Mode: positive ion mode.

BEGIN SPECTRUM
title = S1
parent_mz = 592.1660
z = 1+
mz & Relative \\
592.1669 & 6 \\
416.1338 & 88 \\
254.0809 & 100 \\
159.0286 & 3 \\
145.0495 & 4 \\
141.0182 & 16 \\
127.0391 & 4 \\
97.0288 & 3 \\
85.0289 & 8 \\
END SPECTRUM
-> Ion formula probably C27H30NO14+. Retention 4.6 min.
Assigned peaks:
m/z 85.0289 C4H5O2+
m/z 141.0182 C6H5O4+
m/z 254.0809 C15H12NO3+
m/z 416.1338 C21H22NO8+
m/z 592.1669 C27H30NO14+ precursor

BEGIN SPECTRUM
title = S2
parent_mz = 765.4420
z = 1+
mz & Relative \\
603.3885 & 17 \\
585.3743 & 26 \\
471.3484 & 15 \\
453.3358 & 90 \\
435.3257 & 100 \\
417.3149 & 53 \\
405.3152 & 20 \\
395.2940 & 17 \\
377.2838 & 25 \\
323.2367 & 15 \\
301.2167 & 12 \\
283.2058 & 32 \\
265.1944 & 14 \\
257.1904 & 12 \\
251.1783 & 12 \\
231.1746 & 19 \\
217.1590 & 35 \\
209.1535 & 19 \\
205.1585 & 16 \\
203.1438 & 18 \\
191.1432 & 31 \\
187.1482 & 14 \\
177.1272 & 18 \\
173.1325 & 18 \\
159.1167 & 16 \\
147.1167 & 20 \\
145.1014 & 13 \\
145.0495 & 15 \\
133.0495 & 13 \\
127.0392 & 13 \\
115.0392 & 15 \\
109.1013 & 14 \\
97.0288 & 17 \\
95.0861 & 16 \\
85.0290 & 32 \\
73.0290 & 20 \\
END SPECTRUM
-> The ion is C41H65O13+. Retention 4.6 min.
Assigned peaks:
m/z 73.0290 C3H5O2+
m/z 85.0290 C4H5O2+
m/z 95.0861 C7H11+
m/z 97.0288 C5H5O2+
m/z 109.1013 C8H13+
m/z 115.0392 C5H7O3+
m/z 127.0392 C6H7O3+
m/z 133.0495 C5H9O4+
m/z 145.1014 C11H13+
m/z 147.1167 C11H15+
m/z 159.1167 C12H15+
m/z 173.1325 C13H17+
m/z 177.1272 C12H17O+
m/z 187.1482 C14H19+
m/z 191.1432 C13H19O+
m/z 203.1438 C14H19O+
m/z 205.1585 C14H21O+
m/z 209.1535 C13H21O2+
m/z 217.1590 C15H21O+
m/z 231.1746 C16H23O+
m/z 257.1904 C18H25O+
m/z 265.1944 C20H25+
m/z 283.2058 C20H27O+
m/z 301.2167 C20H29O2+
m/z 323.2367 C23H31O+
m/z 377.2838 C27H37O+
m/z 395.2940 C27H39O2+
m/z 405.3152 C29H41O+
m/z 417.3149 C30H41O+
m/z 435.3257 C30H43O2+
m/z 453.3358 C30H45O3+
m/z 471.3484 C30H47O4+
m/z 603.3885 C35H55O8+

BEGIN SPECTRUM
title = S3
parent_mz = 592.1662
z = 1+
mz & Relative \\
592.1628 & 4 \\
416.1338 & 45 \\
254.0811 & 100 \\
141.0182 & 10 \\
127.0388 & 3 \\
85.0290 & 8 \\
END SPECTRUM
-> Ion formula probably C27H30NO14+. Retention 4.7 min.
Assigned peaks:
m/z 85.0290 C4H5O2+
m/z 141.0182 C6H5O4+
m/z 254.0811 C15H12NO3+
m/z 416.1338 C21H22NO8+
m/z 592.1628 C27H30NO14+ precursor

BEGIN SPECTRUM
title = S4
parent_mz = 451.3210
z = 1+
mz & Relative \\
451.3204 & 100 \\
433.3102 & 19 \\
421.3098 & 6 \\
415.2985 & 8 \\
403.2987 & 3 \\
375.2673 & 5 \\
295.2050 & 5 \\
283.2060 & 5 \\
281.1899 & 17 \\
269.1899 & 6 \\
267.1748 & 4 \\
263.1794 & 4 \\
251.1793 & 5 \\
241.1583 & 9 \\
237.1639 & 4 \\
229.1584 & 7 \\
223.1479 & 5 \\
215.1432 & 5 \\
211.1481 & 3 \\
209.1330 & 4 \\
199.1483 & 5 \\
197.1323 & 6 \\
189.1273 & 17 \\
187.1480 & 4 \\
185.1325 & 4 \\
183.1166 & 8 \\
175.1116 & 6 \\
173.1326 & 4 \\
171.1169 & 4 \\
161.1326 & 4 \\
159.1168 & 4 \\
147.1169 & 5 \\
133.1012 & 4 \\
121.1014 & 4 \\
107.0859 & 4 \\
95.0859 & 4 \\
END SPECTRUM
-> The ion is C30H43O3+. Retention 4.7 min.
Assigned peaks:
m/z 95.0859 C7H11+
m/z 107.0859 C8H11+
m/z 121.1014 C9H13+
m/z 133.1012 C10H13+
m/z 147.1169 C11H15+
m/z 159.1168 C12H15+
m/z 161.1326 C12H17+
m/z 171.1169 C13H15+
m/z 173.1326 C13H17+
m/z 175.1116 C12H15O+
m/z 183.1166 C14H15+
m/z 185.1325 C14H17+
m/z 187.1480 C14H19+
m/z 189.1273 C13H17O+
m/z 197.1323 C15H17+
m/z 199.1483 C15H19+
m/z 209.1330 C16H17+
m/z 211.1481 C16H19+
m/z 215.1432 C15H19O+
m/z 223.1479 C17H19+
m/z 229.1584 C16H21O+
m/z 237.1639 C18H21+
m/z 241.1583 C17H21O+
m/z 251.1793 C19H23+
m/z 263.1794 C20H23+
m/z 267.1748 C19H23O+
m/z 269.1899 C19H25O+
m/z 281.1899 C20H25O+
m/z 283.2060 C20H27O+
m/z 295.2050 C21H27O+
m/z 375.2673 C27H35O+ (C3H8O2 lost)
m/z 403.2987 C29H39O+ (CH4O2 lost)
m/z 415.2985 C30H39O+ (2 H2O lost)
m/z 421.3098 C29H41O2+ (CH2O lost)
m/z 433.3102 C30H41O2+ (H2O lost)
m/z 451.3204 C30H43O3+ precursor

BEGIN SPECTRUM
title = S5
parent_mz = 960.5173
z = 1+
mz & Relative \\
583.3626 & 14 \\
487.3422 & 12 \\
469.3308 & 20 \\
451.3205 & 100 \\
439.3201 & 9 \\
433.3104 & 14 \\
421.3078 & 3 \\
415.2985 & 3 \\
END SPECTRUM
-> Ion C47H78NO19+, likely [M+NH4]+ of C47H74O19; structure open. Retention 4.7 min.
Chance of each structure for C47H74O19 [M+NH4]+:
CC1=CC(C(C)C2C(O)CC3(C)C4CCC5C(C)(CO)C(OC6OCC(O)C(O)C6OC6OC(COC7OC(CO)C(O)C(O)C7O)C(O)C(O)C6O)CCC56CC46CCC23C)OC(=O)C1, p=0.07
CC1C=CC(C(C)C2C(O)CC3(C)C4CCC5C(C)(CO)C(OC6OCC(O)C(O)C6OC6OC(COC7OC(CO)C(O)C(O)C7O)C(O)C(O)C6O)CCC56CC46CCC23C)OC1=O, p=0.06
CC1CC2OC3(OC2C(C)(C)OC2OC(CO)C(O)C(O)C2O)C1C1(C)CCC24CC25CCC(OC2OCC(O)C(O)C2OC2OC(CO)C(O)C(O)C2O)C(C)(C)C5CC=C4C1(C)C3O (in silico), p=0.04
not listed, p=0.83
Assigned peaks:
m/z 433.3104 C30H41O2+
m/z 439.3201 C29H43O3+
m/z 451.3205 C30H43O3+
m/z 469.3308 C30H45O4+
m/z 487.3422 C30H47O5+
m/z 583.3626 C35H51O7+

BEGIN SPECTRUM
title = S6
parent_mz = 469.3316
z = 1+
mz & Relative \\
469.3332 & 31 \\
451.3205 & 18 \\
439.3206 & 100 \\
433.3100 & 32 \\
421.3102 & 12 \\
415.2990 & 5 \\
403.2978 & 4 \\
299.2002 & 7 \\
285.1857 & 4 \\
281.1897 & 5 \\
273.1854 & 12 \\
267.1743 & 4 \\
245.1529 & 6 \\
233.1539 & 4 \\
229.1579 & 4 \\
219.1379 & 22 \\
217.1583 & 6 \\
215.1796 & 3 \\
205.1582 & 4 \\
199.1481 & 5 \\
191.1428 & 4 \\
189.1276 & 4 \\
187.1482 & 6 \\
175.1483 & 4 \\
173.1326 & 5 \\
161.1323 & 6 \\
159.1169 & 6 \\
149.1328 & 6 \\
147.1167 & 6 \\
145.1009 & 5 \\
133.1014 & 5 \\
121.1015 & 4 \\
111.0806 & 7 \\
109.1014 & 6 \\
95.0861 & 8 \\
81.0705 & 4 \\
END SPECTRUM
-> The ion is C30H45O4+. Retention 4.7 min.
Assigned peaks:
m/z 81.0705 C6H9+
m/z 95.0861 C7H11+
m/z 109.1014 C8H13+
m/z 111.0806 C7H11O+
m/z 133.1014 C10H13+
m/z 145.1009 C11H13+
m/z 147.1167 C11H15+
m/z 149.1328 C11H17+
m/z 159.1169 C12H15+
m/z 161.1323 C12H17+
m/z 173.1326 C13H17+
m/z 187.1482 C14H19+
m/z 199.1481 C15H19+
m/z 217.1583 C15H21O+
m/z 219.1379 C14H19O2+
m/z 245.1529 C16H21O2+
m/z 267.1743 C19H23O+
m/z 273.1854 C18H25O2+
m/z 281.1897 C20H25O+
m/z 299.2002 C20H27O2+
m/z 415.2990 C30H39O+ (3 H2O lost)
m/z 421.3102 C29H41O2+ (CH4O2 lost)
m/z 433.3100 C30H41O2+ (2 H2O lost)
m/z 439.3206 C29H43O3+ (CH2O lost)
m/z 451.3205 C30H43O3+ (H2O lost)
m/z 469.3332 C30H45O4+ precursor

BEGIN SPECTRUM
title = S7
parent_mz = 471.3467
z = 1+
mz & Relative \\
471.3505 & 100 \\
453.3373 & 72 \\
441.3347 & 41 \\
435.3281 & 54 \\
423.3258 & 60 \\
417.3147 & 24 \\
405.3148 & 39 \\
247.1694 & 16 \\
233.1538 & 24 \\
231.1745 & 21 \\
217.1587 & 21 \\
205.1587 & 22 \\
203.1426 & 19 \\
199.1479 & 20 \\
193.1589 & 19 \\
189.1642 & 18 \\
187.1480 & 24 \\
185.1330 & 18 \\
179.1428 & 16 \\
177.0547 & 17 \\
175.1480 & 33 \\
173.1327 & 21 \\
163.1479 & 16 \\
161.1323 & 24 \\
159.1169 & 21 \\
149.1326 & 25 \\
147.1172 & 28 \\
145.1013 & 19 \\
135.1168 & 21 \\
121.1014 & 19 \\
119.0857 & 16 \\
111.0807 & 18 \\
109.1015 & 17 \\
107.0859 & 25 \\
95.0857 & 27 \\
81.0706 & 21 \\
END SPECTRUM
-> The ion is C30H47O4+. Retention 4.7 min.
Assigned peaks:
m/z 81.0706 C6H9+
m/z 95.0857 C7H11+
m/z 107.0859 C8H11+
m/z 109.1015 C8H13+
m/z 111.0807 C7H11O+
m/z 119.0857 C9H11+
m/z 121.1014 C9H13+
m/z 135.1168 C10H15+
m/z 145.1013 C11H13+
m/z 147.1172 C11H15+
m/z 149.1326 C11H17+
m/z 159.1169 C12H15+
m/z 161.1323 C12H17+
m/z 163.1479 C12H19+
m/z 173.1327 C13H17+
m/z 175.1480 C13H19+
m/z 177.0547 C10H9O3+
m/z 179.1428 C12H19O+
m/z 185.1330 C14H17+
m/z 187.1480 C14H19+
m/z 189.1642 C14H21+
m/z 193.1589 C13H21O+
m/z 199.1479 C15H19+
m/z 203.1426 C14H19O+
m/z 205.1587 C14H21O+
m/z 217.1587 C15H21O+
m/z 231.1745 C16H23O+
m/z 233.1538 C15H21O2+
m/z 247.1694 C16H23O2+
m/z 405.3148 C29H41O+ (CH6O3 lost)
m/z 417.3147 C30H41O+ (3 H2O lost)
m/z 423.3258 C29H43O2+ (CH4O2 lost)
m/z 435.3281 C30H43O2+ (2 H2O lost)
m/z 453.3373 C30H45O3+ (H2O lost)
m/z 471.3505 C30H47O4+ precursor

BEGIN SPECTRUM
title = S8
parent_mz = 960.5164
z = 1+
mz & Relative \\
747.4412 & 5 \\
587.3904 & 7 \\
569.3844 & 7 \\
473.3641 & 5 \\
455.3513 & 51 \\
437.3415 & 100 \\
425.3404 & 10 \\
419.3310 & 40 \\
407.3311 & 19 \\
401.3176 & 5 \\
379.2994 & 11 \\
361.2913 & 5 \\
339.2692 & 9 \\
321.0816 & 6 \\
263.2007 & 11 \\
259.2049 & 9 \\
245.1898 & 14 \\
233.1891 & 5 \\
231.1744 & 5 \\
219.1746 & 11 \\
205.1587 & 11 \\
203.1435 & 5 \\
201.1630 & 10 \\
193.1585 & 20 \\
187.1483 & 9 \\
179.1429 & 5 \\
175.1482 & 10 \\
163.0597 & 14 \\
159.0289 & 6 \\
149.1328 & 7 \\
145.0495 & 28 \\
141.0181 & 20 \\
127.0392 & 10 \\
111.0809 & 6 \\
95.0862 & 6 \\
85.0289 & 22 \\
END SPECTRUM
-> Ion C47H78NO19+, likely [M+NH4]+ of C47H74O19; structure open. Retention 4.8 min.
Assigned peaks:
m/z 85.0289 C4H5O2+
m/z 95.0862 C7H11+
m/z 111.0809 C7H11O+
m/z 127.0392 C6H7O3+
m/z 141.0181 C6H5O4+
m/z 149.1328 C11H17+
m/z 159.0289 C6H7O5+
m/z 163.0597 C6H11O5+
m/z 175.1482 C13H19+
m/z 179.1429 C12H19O+
m/z 187.1483 C14H19+
m/z 193.1585 C13H21O+
m/z 203.1435 C14H19O+
m/z 205.1587 C14H21O+
m/z 219.1746 C15H23O+
m/z 231.1744 C16H23O+
m/z 245.1898 C17H25O+
m/z 259.2049 C18H27O+
m/z 263.2007 C17H27O2+
m/z 321.0816 C12H17O10+
m/z 339.2692 C24H35O+
m/z 361.2913 C27H37+
m/z 379.2994 C27H39O+
m/z 407.3311 C29H43O+
m/z 419.3310 C30H43O+
m/z 425.3404 C29H45O2+
m/z 437.3415 C30H45O2+
m/z 455.3513 C30H47O3+
m/z 473.3641 C30H49O4+
m/z 569.3844 C35H53O6+
m/z 747.4412 C34H67O17+

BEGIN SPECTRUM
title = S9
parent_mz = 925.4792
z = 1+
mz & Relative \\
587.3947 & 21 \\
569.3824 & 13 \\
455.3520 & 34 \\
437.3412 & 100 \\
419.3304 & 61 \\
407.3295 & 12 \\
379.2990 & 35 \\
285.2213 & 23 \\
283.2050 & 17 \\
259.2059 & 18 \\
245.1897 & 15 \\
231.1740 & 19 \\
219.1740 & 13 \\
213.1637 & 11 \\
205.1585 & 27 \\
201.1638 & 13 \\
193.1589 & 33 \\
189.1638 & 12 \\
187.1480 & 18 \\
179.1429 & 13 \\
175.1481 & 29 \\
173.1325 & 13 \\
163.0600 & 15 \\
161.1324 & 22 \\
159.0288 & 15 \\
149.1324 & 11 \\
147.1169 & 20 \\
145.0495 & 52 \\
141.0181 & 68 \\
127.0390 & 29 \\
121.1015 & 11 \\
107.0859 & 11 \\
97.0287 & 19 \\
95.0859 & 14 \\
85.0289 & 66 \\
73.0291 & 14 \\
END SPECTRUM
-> The ion is C47H73O18+. Retention 4.8 min.
Assigned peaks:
m/z 73.0291 C3H5O2+
m/z 85.0289 C4H5O2+
m/z 95.0859 C7H11+
m/z 97.0287 C5H5O2+
m/z 107.0859 C8H11+
m/z 121.1015 C9H13+
m/z 127.0390 C6H7O3+
m/z 141.0181 C6H5O4+
m/z 147.1169 C11H15+
m/z 149.1324 C11H17+
m/z 159.0288 C6H7O5+
m/z 161.1324 C12H17+
m/z 163.0600 C6H11O5+
m/z 173.1325 C13H17+
m/z 175.1481 C13H19+
m/z 179.1429 C12H19O+
m/z 187.1480 C14H19+
m/z 189.1638 C14H21+
m/z 193.1589 C13H21O+
m/z 201.1638 C15H21+
m/z 205.1585 C14H21O+
m/z 213.1637 C16H21+
m/z 219.1740 C15H23O+
m/z 231.1740 C16H23O+
m/z 245.1897 C17H25O+
m/z 259.2059 C18H27O+
m/z 283.2050 C20H27O+
m/z 285.2213 C20H29O+
m/z 379.2990 C27H39O+
m/z 419.3304 C30H43O+
m/z 437.3412 C30H45O2+
m/z 455.3520 C30H47O3+
m/z 569.3824 C35H53O6+
m/z 587.3947 C35H55O7+

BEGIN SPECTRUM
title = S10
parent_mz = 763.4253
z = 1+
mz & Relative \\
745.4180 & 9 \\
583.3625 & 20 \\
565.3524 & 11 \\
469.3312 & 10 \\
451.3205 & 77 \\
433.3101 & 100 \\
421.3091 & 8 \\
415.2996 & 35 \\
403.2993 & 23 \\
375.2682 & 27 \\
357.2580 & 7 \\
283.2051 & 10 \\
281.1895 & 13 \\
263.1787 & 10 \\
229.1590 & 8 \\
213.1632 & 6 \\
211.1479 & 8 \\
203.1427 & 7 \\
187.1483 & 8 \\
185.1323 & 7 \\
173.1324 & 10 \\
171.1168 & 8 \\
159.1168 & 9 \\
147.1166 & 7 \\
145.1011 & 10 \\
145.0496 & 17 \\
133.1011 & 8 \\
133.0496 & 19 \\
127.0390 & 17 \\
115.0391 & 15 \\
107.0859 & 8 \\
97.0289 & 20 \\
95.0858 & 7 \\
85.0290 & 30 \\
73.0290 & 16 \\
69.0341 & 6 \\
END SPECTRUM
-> The ion is C41H63O13+. Retention 4.8 min.
Assigned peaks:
m/z 69.0341 C4H5O+
m/z 73.0290 C3H5O2+
m/z 85.0290 C4H5O2+
m/z 95.0858 C7H11+
m/z 97.0289 C5H5O2+
m/z 107.0859 C8H11+
m/z 115.0391 C5H7O3+
m/z 127.0390 C6H7O3+
m/z 133.0496 C5H9O4+
m/z 133.1011 C10H13+
m/z 145.1011 C11H13+
m/z 147.1166 C11H15+
m/z 159.1168 C12H15+
m/z 171.1168 C13H15+
m/z 173.1324 C13H17+
m/z 185.1323 C14H17+
m/z 187.1483 C14H19+
m/z 203.1427 C14H19O+
m/z 211.1479 C16H19+
m/z 213.1632 C16H21+
m/z 229.1590 C16H21O+
m/z 263.1787 C20H23+
m/z 281.1895 C20H25O+
m/z 283.2051 C20H27O+
m/z 357.2580 C27H33+
m/z 375.2682 C27H35O+
m/z 403.2993 C29H39O+
m/z 415.2996 C30H39O+
m/z 421.3091 C29H41O2+
m/z 433.3101 C30H41O2+
m/z 451.3205 C30H43O3+
m/z 469.3312 C30H45O4+
m/z 565.3524 C35H49O6+
m/z 583.3625 C35H51O7+
m/z 745.4180 C41H61O12+ (H2O lost)

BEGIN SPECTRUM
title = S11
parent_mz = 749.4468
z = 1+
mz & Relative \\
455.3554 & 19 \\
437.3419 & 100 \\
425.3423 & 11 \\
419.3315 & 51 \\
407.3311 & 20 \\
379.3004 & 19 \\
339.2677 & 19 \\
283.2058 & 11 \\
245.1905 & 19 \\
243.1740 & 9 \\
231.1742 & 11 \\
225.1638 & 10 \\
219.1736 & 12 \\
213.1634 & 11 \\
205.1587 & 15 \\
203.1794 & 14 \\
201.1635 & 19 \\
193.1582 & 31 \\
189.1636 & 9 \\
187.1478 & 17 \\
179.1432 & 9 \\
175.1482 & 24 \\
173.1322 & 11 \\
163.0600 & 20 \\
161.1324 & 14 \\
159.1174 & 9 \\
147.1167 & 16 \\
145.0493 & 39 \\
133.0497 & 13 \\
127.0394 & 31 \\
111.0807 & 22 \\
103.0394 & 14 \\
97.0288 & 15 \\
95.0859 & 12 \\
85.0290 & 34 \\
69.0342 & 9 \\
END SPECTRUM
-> The ion is C41H65O12+. Class: Prenol lipids. Retention 4.9 min.
Assigned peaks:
m/z 69.0342 C4H5O+
m/z 85.0290 C4H5O2+
m/z 95.0859 C7H11+
m/z 97.0288 C5H5O2+
m/z 103.0394 C4H7O3+
m/z 111.0807 C7H11O+
m/z 127.0394 C6H7O3+
m/z 133.0497 C5H9O4+
m/z 147.1167 C11H15+
m/z 159.1174 C12H15+
m/z 161.1324 C12H17+
m/z 163.0600 C6H11O5+
m/z 173.1322 C13H17+
m/z 175.1482 C13H19+
m/z 179.1432 C12H19O+
m/z 187.1478 C14H19+
m/z 189.1636 C14H21+
m/z 193.1582 C13H21O+
m/z 201.1635 C15H21+
m/z 203.1794 C15H23+
m/z 205.1587 C14H21O+
m/z 213.1634 C16H21+
m/z 225.1638 C17H21+
m/z 231.1742 C16H23O+
m/z 243.1740 C17H23O+
m/z 245.1905 C17H25O+
m/z 283.2058 C20H27O+
m/z 339.2677 C24H35O+
m/z 379.3004 C27H39O+
m/z 407.3311 C29H43O+
m/z 419.3315 C30H43O+
m/z 425.3423 C29H45O2+
m/z 437.3419 C30H45O2+
m/z 455.3554 C30H47O3+

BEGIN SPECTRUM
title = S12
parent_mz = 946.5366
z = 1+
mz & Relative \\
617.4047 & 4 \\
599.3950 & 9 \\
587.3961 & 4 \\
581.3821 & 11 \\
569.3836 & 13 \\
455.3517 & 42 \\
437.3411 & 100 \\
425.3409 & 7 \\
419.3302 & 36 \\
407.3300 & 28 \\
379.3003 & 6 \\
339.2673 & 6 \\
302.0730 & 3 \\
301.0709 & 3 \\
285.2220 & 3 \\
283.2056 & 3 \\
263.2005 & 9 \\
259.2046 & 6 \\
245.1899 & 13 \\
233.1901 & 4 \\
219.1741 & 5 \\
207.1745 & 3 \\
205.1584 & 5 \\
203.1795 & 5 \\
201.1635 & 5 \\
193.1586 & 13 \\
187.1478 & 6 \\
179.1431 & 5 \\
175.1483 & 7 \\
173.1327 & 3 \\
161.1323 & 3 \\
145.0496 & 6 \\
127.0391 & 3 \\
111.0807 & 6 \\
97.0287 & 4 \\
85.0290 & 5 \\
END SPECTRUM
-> Ion C47H80NO18+, likely [M+NH4]+ of C47H76O18; structure open. Retention 4.9 min.
Assigned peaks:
m/z 85.0290 C4H5O2+
m/z 111.0807 C7H11O+
m/z 175.1483 C13H19+
m/z 179.1431 C12H19O+
m/z 187.1478 C14H19+
m/z 193.1586 C13H21O+
m/z 201.1635 C15H21+
m/z 203.1795 C15H23+
m/z 205.1584 C14H21O+
m/z 219.1741 C15H23O+
m/z 233.1901 C16H25O+
m/z 245.1899 C17H25O+
m/z 263.2005 C17H27O2+
m/z 339.2673 C24H35O+
m/z 379.3003 C27H39O+
m/z 407.3300 C29H43O+
m/z 419.3302 C30H43O+
m/z 425.3409 C29H45O2+
m/z 437.3411 C30H45O2+
m/z 455.3517 C30H47O3+
m/z 569.3836 C35H53O6+
m/z 599.3950 C36H55O7+

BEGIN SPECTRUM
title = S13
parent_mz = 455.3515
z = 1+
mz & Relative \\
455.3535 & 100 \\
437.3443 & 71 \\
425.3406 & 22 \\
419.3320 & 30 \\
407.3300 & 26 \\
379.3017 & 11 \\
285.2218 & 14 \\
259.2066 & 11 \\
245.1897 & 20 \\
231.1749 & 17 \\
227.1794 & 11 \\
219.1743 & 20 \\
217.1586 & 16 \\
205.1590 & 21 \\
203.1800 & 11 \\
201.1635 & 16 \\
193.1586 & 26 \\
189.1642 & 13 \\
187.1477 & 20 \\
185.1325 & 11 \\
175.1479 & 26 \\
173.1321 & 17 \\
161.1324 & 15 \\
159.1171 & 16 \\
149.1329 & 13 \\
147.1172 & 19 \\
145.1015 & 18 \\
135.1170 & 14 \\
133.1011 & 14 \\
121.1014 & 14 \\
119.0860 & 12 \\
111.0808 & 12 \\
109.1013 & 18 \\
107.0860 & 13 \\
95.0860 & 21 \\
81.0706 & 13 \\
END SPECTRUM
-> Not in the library, but it fragments like a known compound (C=C(C)C1CCC2(C(=O)O)CCC3(C)C(CCC4C5(C)CCC(=O)C(C)(C)C5C(O)CC43C)C12) offset by -15.9949 = -O. Likely C30H46O3, observed as [M+H]+. The formula is firmer than the structure. Possibly an in-source product of S11. Retention 4.9 min.
Assigned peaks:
m/z 81.0706 C6H9+
m/z 95.0860 C7H11+
m/z 107.0860 C8H11+
m/z 109.1013 C8H13+
m/z 119.0860 C9H11+
m/z 121.1014 C9H13+
m/z 133.1011 C10H13+
m/z 135.1170 C10H15+
m/z 145.1015 C11H13+
m/z 147.1172 C11H15+
m/z 149.1329 C11H17+
m/z 159.1171 C12H15+
m/z 161.1324 C12H17+
m/z 173.1321 C13H17+
m/z 175.1479 C13H19+
m/z 185.1325 C14H17+
m/z 187.1477 C14H19+
m/z 189.1642 C14H21+
m/z 193.1586 C13H21O+
m/z 201.1635 C15H21+
m/z 203.1800 C15H23+
m/z 205.1590 C14H21O+
m/z 217.1586 C15H21O+
m/z 219.1743 C15H23O+
m/z 231.1749 C16H23O+
m/z 407.3300 C29H43O+ (CH4O2 lost)
m/z 419.3320 C30H43O+ (2 H2O lost)
m/z 437.3443 C30H45O2+ (H2O lost)
m/z 455.3535 C30H47O3+ precursor

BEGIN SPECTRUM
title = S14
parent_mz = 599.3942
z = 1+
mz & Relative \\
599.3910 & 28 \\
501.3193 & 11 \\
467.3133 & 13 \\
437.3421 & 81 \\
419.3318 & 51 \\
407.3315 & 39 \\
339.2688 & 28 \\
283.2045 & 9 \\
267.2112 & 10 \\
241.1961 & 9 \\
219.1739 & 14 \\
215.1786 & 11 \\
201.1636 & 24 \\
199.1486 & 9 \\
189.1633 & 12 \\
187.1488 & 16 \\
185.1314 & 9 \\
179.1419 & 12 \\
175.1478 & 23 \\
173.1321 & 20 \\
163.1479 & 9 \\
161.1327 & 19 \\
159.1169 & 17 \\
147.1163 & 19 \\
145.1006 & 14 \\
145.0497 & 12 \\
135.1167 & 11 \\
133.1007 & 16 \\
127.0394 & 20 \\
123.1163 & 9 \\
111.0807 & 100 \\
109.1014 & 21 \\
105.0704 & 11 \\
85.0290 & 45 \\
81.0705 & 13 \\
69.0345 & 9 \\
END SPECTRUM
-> The ion is C36H55O7+. Retention 4.9 min.
Assigned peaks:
m/z 69.0345 C4H5O+
m/z 81.0705 C6H9+
m/z 85.0290 C4H5O2+
m/z 105.0704 C8H9+
m/z 109.1014 C8H13+
m/z 111.0807 C7H11O+
m/z 123.1163 C9H15+
m/z 127.0394 C6H7O3+
m/z 133.1007 C10H13+
m/z 135.1167 C10H15+
m/z 145.1006 C11H13+
m/z 147.1163 C11H15+
m/z 159.1169 C12H15+
m/z 161.1327 C12H17+
m/z 163.1479 C12H19+
m/z 173.1321 C13H17+
m/z 175.1478 C13H19+
m/z 187.1488 C14H19+
m/z 189.1633 C14H21+
m/z 199.1486 C15H19+
m/z 201.1636 C15H21+
m/z 219.1739 C15H23O+
m/z 241.1961 C18H25+
m/z 267.2112 C20H27+
m/z 339.2688 C24H35O+
m/z 407.3315 C29H43O+
m/z 419.3318 C30H43O+
m/z 437.3421 C30H45O2+
m/z 599.3910 C36H55O7+ precursor

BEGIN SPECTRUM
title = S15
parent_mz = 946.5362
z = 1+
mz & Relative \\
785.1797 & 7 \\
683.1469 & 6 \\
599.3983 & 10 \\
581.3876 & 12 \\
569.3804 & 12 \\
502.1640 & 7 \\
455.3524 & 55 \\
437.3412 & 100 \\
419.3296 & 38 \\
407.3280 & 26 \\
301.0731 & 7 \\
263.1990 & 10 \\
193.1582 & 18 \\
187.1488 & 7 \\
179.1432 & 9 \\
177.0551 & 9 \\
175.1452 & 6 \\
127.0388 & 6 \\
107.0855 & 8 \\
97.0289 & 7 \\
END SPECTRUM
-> Ion C47H80NO18+, likely [M+NH4]+ of C47H76O18; structure open. Retention 4.9 min.
Assigned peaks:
m/z 97.0289 C5H5O2+
m/z 107.0855 C8H11+
m/z 127.0388 C6H7O3+
m/z 177.0551 C10H9O3+
m/z 179.1432 C12H19O+
m/z 187.1488 C14H19+
m/z 193.1582 C13H21O+
m/z 419.3296 C30H43O+
m/z 437.3412 C30H45O2+
m/z 455.3524 C30H47O3+

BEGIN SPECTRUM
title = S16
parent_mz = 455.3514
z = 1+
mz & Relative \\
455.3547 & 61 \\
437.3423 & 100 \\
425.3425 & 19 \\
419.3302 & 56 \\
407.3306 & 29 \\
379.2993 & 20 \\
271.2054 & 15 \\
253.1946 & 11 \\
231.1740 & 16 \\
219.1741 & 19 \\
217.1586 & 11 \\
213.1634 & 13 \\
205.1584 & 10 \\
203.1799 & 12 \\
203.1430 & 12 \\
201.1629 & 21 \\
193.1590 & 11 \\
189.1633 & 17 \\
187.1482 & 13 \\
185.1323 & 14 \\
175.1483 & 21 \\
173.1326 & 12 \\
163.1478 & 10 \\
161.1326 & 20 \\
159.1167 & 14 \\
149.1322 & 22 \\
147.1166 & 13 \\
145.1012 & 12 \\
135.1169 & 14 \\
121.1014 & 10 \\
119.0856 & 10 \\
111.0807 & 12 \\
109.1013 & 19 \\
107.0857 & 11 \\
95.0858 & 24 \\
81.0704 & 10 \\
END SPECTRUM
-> Level 3: related to the [M+H]+ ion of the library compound, C=C(C)C1CCC2(C(=O)O)CCC3(C)C(CCC4C5(C)CCC(=O)C(C)(C)C5C(O)CC43C)C12, with -O (-15.9949 Da). Ion C30H47O3+, neutral C30H46O3. The link is tentative. May be an in-source fragment of S11. Retention 4.9 min.
Assigned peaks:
m/z 81.0704 C6H9+
m/z 95.0858 C7H11+
m/z 107.0857 C8H11+
m/z 109.1013 C8H13+
m/z 119.0856 C9H11+
m/z 121.1014 C9H13+
m/z 135.1169 C10H15+
m/z 145.1012 C11H13+
m/z 147.1166 C11H15+
m/z 149.1322 C11H17+
m/z 159.1167 C12H15+
m/z 161.1326 C12H17+
m/z 163.1478 C12H19+
m/z 173.1326 C13H17+
m/z 175.1483 C13H19+
m/z 185.1323 C14H17+
m/z 187.1482 C14H19+
m/z 189.1633 C14H21+
m/z 193.1590 C13H21O+
m/z 203.1799 C15H23+
m/z 205.1584 C14H21O+
m/z 213.1634 C16H21+
m/z 217.1586 C15H21O+
m/z 219.1741 C15H23O+
m/z 231.1740 C16H23O+
m/z 407.3306 C29H43O+ (CH4O2 lost)
m/z 419.3302 C30H43O+ (2 H2O lost)
m/z 437.3423 C30H45O2+ (H2O lost)
m/z 455.3547 C30H47O3+ precursor

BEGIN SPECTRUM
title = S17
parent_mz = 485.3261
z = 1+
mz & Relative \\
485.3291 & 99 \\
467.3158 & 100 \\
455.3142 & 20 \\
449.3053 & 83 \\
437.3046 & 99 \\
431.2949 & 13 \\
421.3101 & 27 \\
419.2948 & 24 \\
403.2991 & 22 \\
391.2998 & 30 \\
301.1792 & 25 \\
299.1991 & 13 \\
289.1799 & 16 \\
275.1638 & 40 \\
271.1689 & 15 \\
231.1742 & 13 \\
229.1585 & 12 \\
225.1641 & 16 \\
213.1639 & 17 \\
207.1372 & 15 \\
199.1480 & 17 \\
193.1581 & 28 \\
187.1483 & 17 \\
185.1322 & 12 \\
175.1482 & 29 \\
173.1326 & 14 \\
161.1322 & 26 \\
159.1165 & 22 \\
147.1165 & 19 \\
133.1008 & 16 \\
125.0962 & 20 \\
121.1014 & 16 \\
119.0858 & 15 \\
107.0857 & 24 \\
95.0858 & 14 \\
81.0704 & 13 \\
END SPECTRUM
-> The ion is C30H45O5+. Retention 5.0 min.
Assigned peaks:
m/z 81.0704 C6H9+
m/z 95.0858 C7H11+
m/z 107.0857 C8H11+
m/z 119.0858 C9H11+
m/z 121.1014 C9H13+
m/z 125.0962 C8H13O+
m/z 133.1008 C10H13+
m/z 147.1165 C11H15+
m/z 159.1165 C12H15+
m/z 161.1322 C12H17+
m/z 173.1326 C13H17+
m/z 175.1482 C13H19+
m/z 185.1322 C14H17+
m/z 187.1483 C14H19+
m/z 199.1480 C15H19+
m/z 213.1639 C16H21+
m/z 225.1641 C17H21+
m/z 229.1585 C16H21O+
m/z 231.1742 C16H23O+
m/z 271.1689 C18H23O2+
m/z 275.1638 C17H23O3+
m/z 289.1799 C18H25O3+
m/z 301.1792 C19H25O3+
m/z 391.2998 C28H39O+ (C2H6O4 lost)
m/z 403.2991 C29H39O+ (CH6O4 lost)
m/z 419.2948 C29H39O2+ (CH6O3 lost)
m/z 421.3101 C29H41O2+ (CH2O2 + H2O lost)
m/z 431.2949 C30H39O2+ (3 H2O lost)
m/z 437.3046 C29H41O3+ (CH4O2 lost)
m/z 449.3053 C30H41O3+ (2 H2O lost)
m/z 467.3158 C30H43O4+ (H2O lost)
m/z 485.3291 C30H45O5+ precursor

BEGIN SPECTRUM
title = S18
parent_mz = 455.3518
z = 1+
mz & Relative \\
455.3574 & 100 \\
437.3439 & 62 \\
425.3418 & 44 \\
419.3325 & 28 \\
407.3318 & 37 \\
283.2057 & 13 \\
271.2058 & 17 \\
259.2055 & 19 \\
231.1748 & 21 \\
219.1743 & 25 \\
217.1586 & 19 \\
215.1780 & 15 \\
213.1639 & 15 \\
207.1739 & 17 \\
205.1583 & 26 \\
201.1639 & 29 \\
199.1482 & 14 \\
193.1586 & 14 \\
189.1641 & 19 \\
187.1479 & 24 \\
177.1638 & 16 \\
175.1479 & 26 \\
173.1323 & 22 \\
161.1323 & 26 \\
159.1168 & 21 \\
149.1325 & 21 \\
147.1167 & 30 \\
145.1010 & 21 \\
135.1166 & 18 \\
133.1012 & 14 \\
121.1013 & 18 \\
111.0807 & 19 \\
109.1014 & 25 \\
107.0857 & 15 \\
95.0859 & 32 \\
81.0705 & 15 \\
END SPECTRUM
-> Level 3: related to the [M+H]+ ion of a known compound, C=C(C)C1CCC2(C(=O)O)CCC3(C)C(CCC4C5(C)CCC(=O)C(C)(C)C5C(O)CC43C)C12, with -O (-15.9949 Da). So [M+H]+ of C30H46O3. The scaffold is a hypothesis. Retention 5.0 min.
Assigned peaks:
m/z 81.0705 C6H9+
m/z 95.0859 C7H11+
m/z 107.0857 C8H11+
m/z 109.1014 C8H13+
m/z 121.1013 C9H13+
m/z 133.1012 C10H13+
m/z 135.1166 C10H15+
m/z 145.1010 C11H13+
m/z 147.1167 C11H15+
m/z 149.1325 C11H17+
m/z 159.1168 C12H15+
m/z 161.1323 C12H17+
m/z 173.1323 C13H17+
m/z 175.1479 C13H19+
m/z 177.1638 C13H21+
m/z 187.1479 C14H19+
m/z 189.1641 C14H21+
m/z 193.1586 C13H21O+
m/z 199.1482 C15H19+
m/z 201.1639 C15H21+
m/z 205.1583 C14H21O+
m/z 213.1639 C16H21+
m/z 217.1586 C15H21O+
m/z 219.1743 C15H23O+
m/z 231.1748 C16H23O+
m/z 407.3318 C29H43O+ (CH4O2 lost)
m/z 419.3325 C30H43O+ (2 H2O lost)
m/z 437.3439 C30H45O2+ (H2O lost)
m/z 455.3574 C30H47O3+ precursor

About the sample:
Source: Anthyllis vulneraria
Instrument: Orbitrap Fusion
Setting: botanical garden, adult live plants
Project: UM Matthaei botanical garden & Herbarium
Keywords: Plant peptides
Accession: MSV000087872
